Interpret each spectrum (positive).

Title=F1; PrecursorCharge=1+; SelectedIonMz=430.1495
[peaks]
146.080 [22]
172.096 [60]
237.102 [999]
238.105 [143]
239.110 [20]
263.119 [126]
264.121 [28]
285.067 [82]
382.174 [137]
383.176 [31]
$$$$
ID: C21H24N3O5S+; most likely C21H23N3O5S as [M+H]+. No structure assigned. Likely class: Benzothiazepines. Confidence 0.97. Retention 3.3 min.
Fragment ions: 172.096 C8H14NO3+; 382.174 C21H24N3O4+
Chance of each structure for C21H23N3O5S [M+H]+: 0.20 O=C(O)COCCN1CCN(C2=Nc3ccc(O)cc3S(=O)c3ccccc32)CC1 (in silico); 0.80 not listed

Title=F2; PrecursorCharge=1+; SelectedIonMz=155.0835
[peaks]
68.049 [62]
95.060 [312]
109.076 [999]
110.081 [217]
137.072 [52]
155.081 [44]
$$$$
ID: C7H11N2O2+; most likely C7H10N2O2 as [M+H]+. No structure assigned. Confidence 0.91. Retention 0.3 min.
Fragment ions: 68.049 C4H6N+; 95.060 C5H7N2+; 109.076 C6H9N2+; 137.072 C7H9N2O+; 155.081 C7H11N2O2+ (precursor)
Chance of each structure for C7H10N2O2 [M+H]+: 0.05 2-(2,5-dimethylpyrazol-3-yl)acetic acid, Cc1cc(CC(=O)O)n(C)n1; 0.04 2-(3,5-dimethylpyrazol-1-yl)acetic acid, Cc1cc(C)n(CC(=O)O)n1; 0.03 2-(3,5-dimethylimidazol-4-yl)acetic acid, Cc1ncn(C)c1CC(=O)O; 0.88 not listed

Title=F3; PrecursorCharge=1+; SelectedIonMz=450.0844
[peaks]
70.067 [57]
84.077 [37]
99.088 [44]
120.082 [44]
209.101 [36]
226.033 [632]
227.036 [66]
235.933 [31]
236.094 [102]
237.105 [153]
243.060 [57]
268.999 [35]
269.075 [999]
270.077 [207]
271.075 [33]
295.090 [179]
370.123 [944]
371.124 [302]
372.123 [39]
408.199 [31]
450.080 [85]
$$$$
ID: C19H20N3O6S2+; most likely C19H19N3O6S2 as [M+H]+. No structure assigned. Likely class: Benzothiazepines. Confidence 0.91. Retention 3.0 min.
Fragment ions: 70.067 C4H8N+; 370.123 C19H20N3O3S+; 450.080 C19H20N3O6S2+ (precursor)

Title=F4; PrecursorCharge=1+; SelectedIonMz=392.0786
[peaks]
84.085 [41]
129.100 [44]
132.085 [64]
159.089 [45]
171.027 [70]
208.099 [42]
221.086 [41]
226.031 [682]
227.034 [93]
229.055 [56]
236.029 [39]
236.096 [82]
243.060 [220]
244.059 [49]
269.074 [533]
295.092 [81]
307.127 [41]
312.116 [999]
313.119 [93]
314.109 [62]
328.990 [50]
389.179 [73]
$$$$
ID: C17H18N3O4S2+; most likely C17H17N3O4S2 as [M+H]+. No structure assigned. Likely class: Benzothiazepines. Confidence 0.96. Retention 3.0 min.
Fragment ions: 244.059 C13H10NO4+; 312.116 C17H18N3OS+; 314.109 C16H16N3O4+
Chance of each structure for C17H17N3O4S2 [M+H]+: 0.22 O=S(=O)(O)Oc1ccc2c(c1)Sc1ccccc1C(N1CCNCC1)=N2 (in silico); 0.78 not listed

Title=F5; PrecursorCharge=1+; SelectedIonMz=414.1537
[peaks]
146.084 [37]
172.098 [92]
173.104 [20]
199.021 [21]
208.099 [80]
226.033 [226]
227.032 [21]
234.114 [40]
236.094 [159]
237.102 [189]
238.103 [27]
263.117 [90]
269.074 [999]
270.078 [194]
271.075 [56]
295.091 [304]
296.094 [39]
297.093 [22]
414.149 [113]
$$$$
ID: C21H24N3O4S+; most likely C21H23N3O4S as [M+H]+. No structure assigned. Likely class: Benzothiazepines. Confidence 0.98. Retention 3.1 min.
Fragment ions: 172.098 C8H14NO3+; 226.033 C13H8NOS+; 236.094 C9H18NO4S+; 269.074 C15H13N2OS+; 295.091 C17H15N2OS+; 414.149 C21H24N3O4S+ (precursor)
Chance of each structure for C21H23N3O4S [M+H]+: 0.17 O=C(O)COCCN1CCN(C2=Nc3ccc(O)cc3Sc3ccccc32)CC1 (in silico); 0.83 not listed

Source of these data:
Sample origin: Homo sapiens
MS platform: maXis
Preparation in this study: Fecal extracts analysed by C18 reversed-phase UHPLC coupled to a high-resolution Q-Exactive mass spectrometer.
Material: feces
Clinical group: Crohn's disease
Data set: IBD Severity Part 2 Human Samples
Tags: Human, IBD, Fecal, Serum
